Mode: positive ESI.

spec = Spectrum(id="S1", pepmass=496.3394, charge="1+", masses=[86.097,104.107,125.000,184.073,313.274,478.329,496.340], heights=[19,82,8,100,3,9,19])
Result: lysophosphatidylcholine; LPC 16:0; C24H50NO7P; [M+H]+. Retention 10.3 min.
Annotated peaks: m/z 496.340 C24H51NO7P+ precursor; m/z 478.329 C24H49NO6P+ loss of H2O; m/z 184.073 C5H15NO4P+; m/z 125.000 C2H6O4P+; m/z 104.107 C5H14NO+; m/z 86.097 C5H12N+

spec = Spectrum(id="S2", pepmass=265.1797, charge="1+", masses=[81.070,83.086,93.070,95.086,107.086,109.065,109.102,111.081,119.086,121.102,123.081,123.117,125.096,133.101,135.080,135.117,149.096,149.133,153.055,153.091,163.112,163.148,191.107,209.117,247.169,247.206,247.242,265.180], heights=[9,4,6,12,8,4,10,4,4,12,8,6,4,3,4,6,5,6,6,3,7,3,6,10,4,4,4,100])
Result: Ion formula C16H25O3+; adduct and structure open. Confidence 0.99. Retention 10.5 min.
Annotated peaks: m/z 265.180 C16H25O3+ precursor; m/z 247.169 C16H23O2+ loss of H2O; m/z 209.117 C12H17O3+ loss of C4H8; m/z 191.107 C12H15O2+ loss of C4H10O; m/z 163.148 C12H19+ loss of C4H6O3; m/z 163.112 C11H15O+ loss of C5H10O2; m/z 153.091 C9H13O2+ loss of C7H12O; m/z 153.055 C8H9O3+ loss of C8H16; m/z 149.133 C11H17+ loss of C5H8O3; m/z 149.096 C10H13O+ loss of C6H12O2; m/z 135.117 C10H15+ loss of C6H10O3; m/z 135.080 C9H11O+ loss of C7H14O2; m/z 133.101 C10H13+ loss of C6H12O3; m/z 125.096 C8H13O+ loss of C8H12O2; m/z 123.117 C9H15+ loss of C7H10O3; m/z 119.086 C9H11+ loss of C7H14O3; m/z 111.081 C7H11O+ loss of C9H14O2; m/z 109.102 C8H13+ loss of C8H12O3; m/z 109.065 C7H9O+ loss of C9H16O2; m/z 107.086 C8H11+ loss of C8H14O3; m/z 95.086 C7H11+ loss of C9H14O3; m/z 93.070 C7H9+ loss of C9H16O3; m/z 83.086 C6H11+ loss of C10H14O3; m/z 81.070 C6H9+ loss of C10H16O3

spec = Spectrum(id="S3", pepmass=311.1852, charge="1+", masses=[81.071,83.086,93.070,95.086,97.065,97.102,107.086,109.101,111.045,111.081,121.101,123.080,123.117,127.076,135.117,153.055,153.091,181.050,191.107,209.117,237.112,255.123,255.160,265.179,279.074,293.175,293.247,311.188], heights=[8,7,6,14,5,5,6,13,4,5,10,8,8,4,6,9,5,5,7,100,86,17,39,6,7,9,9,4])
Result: Ion formula C17H27O5+; adduct and structure open. Confidence 0.94. Retention 10.6 min.
Annotated peaks: m/z 311.188 C17H27O5+ precursor; m/z 293.175 C17H25O4+ loss of H2O; m/z 255.160 C14H23O4+ loss of C3H4O; m/z 255.123 C13H19O5+ loss of C4H8; m/z 237.112 C13H17O4+ loss of C4H10O; m/z 209.117 C12H17O3+ loss of C5H10O2; m/z 191.107 C12H15O2+ loss of C5H12O3; m/z 181.050 C9H9O4+ loss of C8H18O; m/z 153.091 C9H13O2+ loss of C8H14O3; m/z 153.055 C8H9O3+ loss of C9H18O2; m/z 135.117 C10H15+ loss of C7H12O5; m/z 127.076 C7H11O2+ loss of C10H16O3; m/z 123.117 C9H15+ loss of C8H12O5; m/z 111.081 C7H11O+; m/z 111.045 C6H7O2+; m/z 109.101 C8H13+; m/z 107.086 C8H11+; m/z 97.102 C7H13+; m/z 97.065 C6H9O+; m/z 95.086 C7H11+; m/z 93.070 C7H9+; m/z 83.086 C6H11+; m/z 81.071 C6H9+

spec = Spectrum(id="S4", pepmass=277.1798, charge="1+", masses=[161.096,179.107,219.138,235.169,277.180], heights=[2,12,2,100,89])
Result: Ion formula C17H25O3+; adduct and structure open. Confidence 0.99. Retention 10.7 min.
Annotated peaks: m/z 277.180 C17H25O3+ precursor; m/z 235.169 C15H23O2+ loss of C2H2O; m/z 179.107 C11H15O2+ loss of C6H10O

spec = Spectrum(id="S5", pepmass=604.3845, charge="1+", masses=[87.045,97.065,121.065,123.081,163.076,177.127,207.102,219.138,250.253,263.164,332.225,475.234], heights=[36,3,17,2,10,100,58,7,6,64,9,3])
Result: [M+NH4]+ of C34H50O8: Cc1cc(CCC(=O)OCCOCCOCCOC(=O)CCc2cc(C)c(O)c(C(C)(C)C)c2)cc(C(C)(C)C)c1O, or an isomer much like it. Class: Benzene and substituted derivatives. Confidence 0.92. Retention 10.8 min.
Annotated peaks: m/z 263.164 C16H23O3+; m/z 250.253 C17H32N+; m/z 219.138 C14H19O2+; m/z 207.102 C12H15O3+; m/z 177.127 C12H17O+; m/z 163.076 C10H11O2+; m/z 121.065 C8H9O+; m/z 87.045 C4H7O2+
Candidates for C34H50O8 [M+NH4]+, with the chance of each: 0.44 Cc1cc(CCC(=O)OCCOCCOCCOC(=O)CCc2cc(C)c(O)c(C(C)(C)C)c2)cc(C(C)(C)C)c1O; 0.56 none of these

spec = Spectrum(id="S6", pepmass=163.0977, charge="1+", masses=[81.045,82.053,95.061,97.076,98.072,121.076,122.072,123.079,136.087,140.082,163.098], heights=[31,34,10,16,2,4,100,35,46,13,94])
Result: Ion formula C8H11N4+; adduct and structure open. Confidence 1.00. Retention 11.3 min.
Annotated peaks: m/z 163.098 C8H11N4+ precursor; m/z 136.087 C7H10N3+ loss of HCN; m/z 122.072 C6H8N3+ loss of C2H3N; m/z 121.076 C7H9N2+ loss of CH2N2; m/z 97.076 C5H9N2+ loss of C3H2N2; m/z 95.061 C5H7N2+ loss of C3H4N2; m/z 81.045 C4H5N2+ loss of C4H6N2

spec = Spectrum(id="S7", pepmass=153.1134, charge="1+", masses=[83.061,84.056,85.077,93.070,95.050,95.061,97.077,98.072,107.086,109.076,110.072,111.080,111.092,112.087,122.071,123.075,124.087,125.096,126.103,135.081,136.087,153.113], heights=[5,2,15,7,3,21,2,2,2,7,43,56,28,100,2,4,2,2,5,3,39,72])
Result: Ion formula C7H13N4+; adduct and structure open. Confidence 1.00. Retention 11.3 min.
Annotated peaks: m/z 153.113 C7H13N4+ precursor; m/z 136.087 C7H10N3+ loss of NH3; m/z 126.103 C6H12N3+ loss of HCN; m/z 112.087 C5H10N3+ loss of C2H3N; m/z 111.092 C6H11N2+ loss of CH2N2; m/z 110.072 C5H8N3+ loss of C2H5N; m/z 109.076 C6H9N2+ loss of CH4N2; m/z 95.061 C5H7N2+ loss of C2H6N2; m/z 85.077 C4H9N2+ loss of C3H4N2; m/z 83.061 C4H7N2+ loss of C3H6N2

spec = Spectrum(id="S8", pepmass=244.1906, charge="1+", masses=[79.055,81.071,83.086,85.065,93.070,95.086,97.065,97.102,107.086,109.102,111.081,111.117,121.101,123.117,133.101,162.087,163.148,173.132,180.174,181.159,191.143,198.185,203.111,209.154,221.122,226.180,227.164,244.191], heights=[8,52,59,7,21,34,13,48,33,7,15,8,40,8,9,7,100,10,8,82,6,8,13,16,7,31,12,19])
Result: Ion formula C13H26NO3+; adduct and structure open. Confidence 1.00. Retention 11.3 min.
Annotated peaks: m/z 244.191 C13H26NO3+ precursor; m/z 227.164 C13H23O3+ loss of NH3; m/z 226.180 C13H24NO2+ loss of H2O; m/z 209.154 C13H21O2+ loss of H2O + NH3; m/z 198.185 C12H24NO+ loss of CH2O2; m/z 191.143 C13H19O+ loss of 2 H2O + NH3; m/z 181.159 C12H21O+ loss of CH5NO2; m/z 180.174 C12H22N+ loss of CH2O2 + H2O; m/z 173.132 C13H17+ loss of H9NO3; m/z 163.148 C12H19+ loss of CH7NO3; m/z 133.101 C10H13+ loss of C3H13NO3; m/z 123.117 C9H15+ loss of C4H11NO3; m/z 111.117 C8H15+ loss of C5H11NO3; m/z 111.081 C7H11O+ loss of C6H15NO2; m/z 109.102 C8H13+ loss of C5H13NO3; m/z 107.086 C8H11+ loss of C5H15NO3; m/z 97.102 C7H13+ loss of C6H13NO3; m/z 97.065 C6H9O+ loss of C7H17NO2; m/z 95.086 C7H11+ loss of C6H15NO3; m/z 93.070 C7H9+ loss of C6H17NO3; m/z 85.065 C5H9O+ loss of C8H17NO2; m/z 83.086 C6H11+ loss of C7H15NO3; m/z 81.071 C6H9+ loss of C7H17NO3; m/z 79.055 C6H7+ loss of C7H19NO3

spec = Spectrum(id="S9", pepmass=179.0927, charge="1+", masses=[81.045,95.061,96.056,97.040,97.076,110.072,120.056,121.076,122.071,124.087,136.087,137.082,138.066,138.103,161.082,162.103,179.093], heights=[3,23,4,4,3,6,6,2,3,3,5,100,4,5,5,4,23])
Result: Ion formula C8H11N4O+; adduct and structure open. Confidence 0.96. Retention 11.4 min.
Annotated peaks: m/z 179.093 C8H11N4O+ precursor; m/z 161.082 C8H9N4+ loss of H2O; m/z 138.066 C6H8N3O+ loss of C2H3N; m/z 137.082 C6H9N4+ loss of C2H2O; m/z 136.087 C7H10N3+ loss of HNCO; m/z 120.056 C6H6N3+ loss of C2H5NO; m/z 110.072 C5H8N3+ loss of C3H3NO; m/z 96.056 C4H6N3+ loss of C4H5NO; m/z 95.061 C5H7N2+ loss of C3H4N2O

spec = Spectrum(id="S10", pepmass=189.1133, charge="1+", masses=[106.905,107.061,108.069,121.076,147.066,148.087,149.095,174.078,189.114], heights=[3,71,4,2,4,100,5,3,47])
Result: Ion formula C10H13N4+; adduct and structure open. Confidence 0.99. Retention 11.5 min.
Annotated peaks: m/z 189.114 C10H13N4+ precursor; m/z 148.087 C8H10N3+ loss of C2H3N; m/z 107.061 C6H7N2+ loss of C4H6N2

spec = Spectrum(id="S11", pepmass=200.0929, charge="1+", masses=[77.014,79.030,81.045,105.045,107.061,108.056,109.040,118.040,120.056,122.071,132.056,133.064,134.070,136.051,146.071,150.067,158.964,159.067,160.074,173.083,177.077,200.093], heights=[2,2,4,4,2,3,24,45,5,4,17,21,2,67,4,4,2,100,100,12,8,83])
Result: Ion formula C10H10N5+; adduct and structure open. Confidence 0.93. Retention 11.5 min.
Annotated peaks: m/z 200.093 C10H10N5+ precursor; m/z 173.083 C9H9N4+ loss of HCN; m/z 160.074 C8H8N4+•; m/z 159.067 C8H7N4+ loss of C2H3N; m/z 133.064 C7H7N3+•; m/z 132.056 C7H6N3+ loss of C3H4N2; m/z 122.071 C6H8N3+ loss of C4H2N2; m/z 120.056 C6H6N3+ loss of C4H4N2; m/z 118.040 C6H4N3+ loss of C4H6N2; m/z 105.045 C6H5N2+ loss of C4H5N3; m/z 81.045 C4H5N2+ loss of C6H5N3

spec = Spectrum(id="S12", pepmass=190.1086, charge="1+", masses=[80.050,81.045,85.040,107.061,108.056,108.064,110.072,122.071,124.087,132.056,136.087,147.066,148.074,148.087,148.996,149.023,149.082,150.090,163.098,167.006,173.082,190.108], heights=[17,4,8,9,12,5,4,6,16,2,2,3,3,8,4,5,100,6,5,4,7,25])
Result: Ion formula C9H12N5+; adduct and structure open. Confidence 0.99. Retention 11.7 min.
Annotated peaks: m/z 190.108 C9H12N5+ precursor; m/z 173.082 C9H9N4+ loss of NH3; m/z 163.098 C8H11N4+ loss of HCN; m/z 149.082 C7H9N4+ loss of C2H3N; m/z 148.087 C8H10N3+ loss of CH2N2; m/z 124.087 C6H10N3+ loss of C3H2N2; m/z 122.071 C6H8N3+ loss of C3H4N2; m/z 108.056 C5H6N3+ loss of C4H6N2; m/z 107.061 C6H7N2+ loss of C3H5N3; m/z 80.050 C5H6N+ loss of C4H6N4

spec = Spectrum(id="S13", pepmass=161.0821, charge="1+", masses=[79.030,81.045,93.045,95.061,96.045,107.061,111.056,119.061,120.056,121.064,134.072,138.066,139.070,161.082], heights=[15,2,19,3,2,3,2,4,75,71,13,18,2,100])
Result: Ion formula C8H9N4+; adduct and structure open. Confidence 1.00. Retention 11.7 min.
Annotated peaks: m/z 161.082 C8H9N4+ precursor; m/z 134.072 C7H8N3+ loss of HCN; m/z 121.064 C6H7N3+•; m/z 120.056 C6H6N3+ loss of C2H3N; m/z 119.061 C7H7N2+ loss of CH2N2; m/z 107.061 C6H7N2+ loss of C2H2N2; m/z 95.061 C5H7N2+ loss of C3H2N2; m/z 93.045 C5H5N2+ loss of C3H4N2; m/z 79.030 C4H3N2+ loss of C4H6N2

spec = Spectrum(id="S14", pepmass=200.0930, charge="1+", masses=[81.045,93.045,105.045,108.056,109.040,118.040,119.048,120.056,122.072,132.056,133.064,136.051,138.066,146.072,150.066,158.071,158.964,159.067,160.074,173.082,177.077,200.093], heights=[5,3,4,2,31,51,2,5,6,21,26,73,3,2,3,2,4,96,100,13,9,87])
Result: Ion formula C10H10N5+; adduct and structure open. Confidence 0.93. Retention 11.9 min.
Annotated peaks: m/z 200.093 C10H10N5+ precursor; m/z 173.082 C9H9N4+ loss of HCN; m/z 160.074 C8H8N4+•; m/z 159.067 C8H7N4+ loss of C2H3N; m/z 133.064 C7H7N3+•; m/z 132.056 C7H6N3+ loss of C3H4N2; m/z 122.072 C6H8N3+ loss of C4H2N2; m/z 120.056 C6H6N3+ loss of C4H4N2; m/z 118.040 C6H4N3+ loss of C4H6N2; m/z 81.045 C4H5N2+ loss of C6H5N3

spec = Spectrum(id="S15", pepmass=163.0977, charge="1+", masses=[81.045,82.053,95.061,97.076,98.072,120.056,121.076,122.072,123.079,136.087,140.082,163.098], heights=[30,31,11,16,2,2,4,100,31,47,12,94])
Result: Ion formula C8H11N4+; adduct and structure open. Confidence 1.00. Retention 11.9 min.
Annotated peaks: m/z 163.098 C8H11N4+ precursor; m/z 136.087 C7H10N3+ loss of HCN; m/z 122.072 C6H8N3+ loss of C2H3N; m/z 121.076 C7H9N2+ loss of CH2N2; m/z 97.076 C5H9N2+ loss of C3H2N2; m/z 95.061 C5H7N2+ loss of C3H4N2; m/z 81.045 C4H5N2+ loss of C4H6N2

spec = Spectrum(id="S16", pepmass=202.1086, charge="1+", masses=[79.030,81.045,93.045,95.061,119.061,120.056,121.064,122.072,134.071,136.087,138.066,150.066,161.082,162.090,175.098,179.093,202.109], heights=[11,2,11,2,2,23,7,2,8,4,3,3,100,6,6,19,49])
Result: Ion formula C10H12N5+; adduct and structure open. Confidence 0.99. Retention 12.0 min.
Annotated peaks: m/z 202.109 C10H12N5+ precursor; m/z 175.098 C9H11N4+ loss of HCN; m/z 161.082 C8H9N4+ loss of C2H3N; m/z 136.087 C7H10N3+ loss of C3H2N2; m/z 134.071 C7H8N3+ loss of C3H4N2; m/z 120.056 C6H6N3+ loss of C4H6N2; m/z 93.045 C5H5N2+ loss of C5H7N3; m/z 79.030 C4H3N2+ loss of C6H9N3

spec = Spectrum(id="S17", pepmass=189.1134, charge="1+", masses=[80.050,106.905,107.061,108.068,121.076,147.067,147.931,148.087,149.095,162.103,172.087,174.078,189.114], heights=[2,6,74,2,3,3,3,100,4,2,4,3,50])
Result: Ion formula C10H13N4+; adduct and structure open. Confidence 0.99. Retention 12.1 min.
Annotated peaks: m/z 189.114 C10H13N4+ precursor; m/z 148.087 C8H10N3+ loss of C2H3N; m/z 107.061 C6H7N2+ loss of C4H6N2

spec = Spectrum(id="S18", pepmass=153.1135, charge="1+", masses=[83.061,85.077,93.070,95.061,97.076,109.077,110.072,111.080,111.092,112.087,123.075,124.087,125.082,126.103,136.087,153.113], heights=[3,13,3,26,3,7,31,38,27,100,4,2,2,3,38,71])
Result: Ion formula C7H13N4+; adduct and structure open. Confidence 1.00. Retention 12.1 min.
Annotated peaks: m/z 153.113 C7H13N4+ precursor; m/z 136.087 C7H10N3+ loss of NH3; m/z 112.087 C5H10N3+ loss of C2H3N; m/z 111.092 C6H11N2+ loss of CH2N2; m/z 110.072 C5H8N3+ loss of C2H5N; m/z 109.077 C6H9N2+ loss of CH4N2; m/z 95.061 C5H7N2+ loss of C2H6N2; m/z 85.077 C4H9N2+ loss of C3H4N2

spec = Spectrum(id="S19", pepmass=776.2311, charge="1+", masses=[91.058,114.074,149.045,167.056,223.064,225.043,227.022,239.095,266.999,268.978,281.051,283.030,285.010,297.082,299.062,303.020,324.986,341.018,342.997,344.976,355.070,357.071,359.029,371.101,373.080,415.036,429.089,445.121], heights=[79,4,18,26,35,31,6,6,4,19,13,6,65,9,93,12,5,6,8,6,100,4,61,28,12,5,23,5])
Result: Unknown. Retention 12.5 min.

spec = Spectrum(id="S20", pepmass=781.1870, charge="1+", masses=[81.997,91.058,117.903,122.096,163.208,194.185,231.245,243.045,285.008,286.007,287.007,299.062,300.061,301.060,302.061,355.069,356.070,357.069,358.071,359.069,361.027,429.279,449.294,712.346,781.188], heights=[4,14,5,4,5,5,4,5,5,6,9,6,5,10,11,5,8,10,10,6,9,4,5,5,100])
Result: Unassigned. Retention 12.5 min.

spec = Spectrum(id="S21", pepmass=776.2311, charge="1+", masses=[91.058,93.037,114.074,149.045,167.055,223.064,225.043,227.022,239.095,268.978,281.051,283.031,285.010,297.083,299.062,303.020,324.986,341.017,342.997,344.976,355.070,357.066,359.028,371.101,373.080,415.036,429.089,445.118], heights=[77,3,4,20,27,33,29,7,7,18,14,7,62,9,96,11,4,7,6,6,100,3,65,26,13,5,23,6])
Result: Unknown. Retention 12.6 min.

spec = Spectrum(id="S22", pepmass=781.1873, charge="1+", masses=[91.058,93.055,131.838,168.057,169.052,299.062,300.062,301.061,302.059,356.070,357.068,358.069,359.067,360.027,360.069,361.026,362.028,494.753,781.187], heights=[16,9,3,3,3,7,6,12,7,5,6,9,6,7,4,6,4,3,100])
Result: No confident match or formula. Retention 12.6 min.

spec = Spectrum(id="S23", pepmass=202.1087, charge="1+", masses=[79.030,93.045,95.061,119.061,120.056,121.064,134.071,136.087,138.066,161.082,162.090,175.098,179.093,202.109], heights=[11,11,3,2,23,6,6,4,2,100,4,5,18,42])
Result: Ion formula C10H12N5+; adduct and structure open. Confidence 0.99. Retention 12.7 min.
Annotated peaks: m/z 202.109 C10H12N5+ precursor; m/z 175.098 C9H11N4+ loss of HCN; m/z 161.082 C8H9N4+ loss of C2H3N; m/z 134.071 C7H8N3+ loss of C3H4N2; m/z 120.056 C6H6N3+ loss of C4H6N2; m/z 93.045 C5H5N2+ loss of C5H7N3; m/z 79.030 C4H3N2+ loss of C6H9N3

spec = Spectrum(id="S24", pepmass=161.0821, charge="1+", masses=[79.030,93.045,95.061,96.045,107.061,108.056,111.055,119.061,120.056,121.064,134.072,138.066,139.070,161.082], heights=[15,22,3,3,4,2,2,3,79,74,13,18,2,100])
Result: Ion formula C8H9N4+; adduct and structure open. Confidence 1.00. Retention 12.8 min.
Annotated peaks: m/z 161.082 C8H9N4+ precursor; m/z 134.072 C7H8N3+ loss of HCN; m/z 121.064 C6H7N3+•; m/z 120.056 C6H6N3+ loss of C2H3N; m/z 119.061 C7H7N2+ loss of CH2N2; m/z 107.061 C6H7N2+ loss of C2H2N2; m/z 95.061 C5H7N2+ loss of C3H2N2; m/z 93.045 C5H5N2+ loss of C3H4N2; m/z 79.030 C4H3N2+ loss of C4H6N2

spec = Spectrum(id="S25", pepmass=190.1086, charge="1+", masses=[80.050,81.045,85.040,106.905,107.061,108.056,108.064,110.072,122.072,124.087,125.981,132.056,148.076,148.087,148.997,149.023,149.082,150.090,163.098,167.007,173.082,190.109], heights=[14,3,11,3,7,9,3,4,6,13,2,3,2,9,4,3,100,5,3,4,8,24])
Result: Ion formula C9H12N5+; adduct and structure open. Confidence 0.99. Retention 12.9 min.
Annotated peaks: m/z 190.109 C9H12N5+ precursor; m/z 173.082 C9H9N4+ loss of NH3; m/z 149.082 C7H9N4+ loss of C2H3N; m/z 148.087 C8H10N3+ loss of CH2N2; m/z 124.087 C6H10N3+ loss of C3H2N2; m/z 122.072 C6H8N3+ loss of C3H4N2; m/z 108.056 C5H6N3+ loss of C4H6N2; m/z 107.061 C6H7N2+ loss of C3H5N3; m/z 80.050 C5H6N+ loss of C4H6N4

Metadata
MS platform: Q Exactive
Method: positive mode
Run type: blank
Study: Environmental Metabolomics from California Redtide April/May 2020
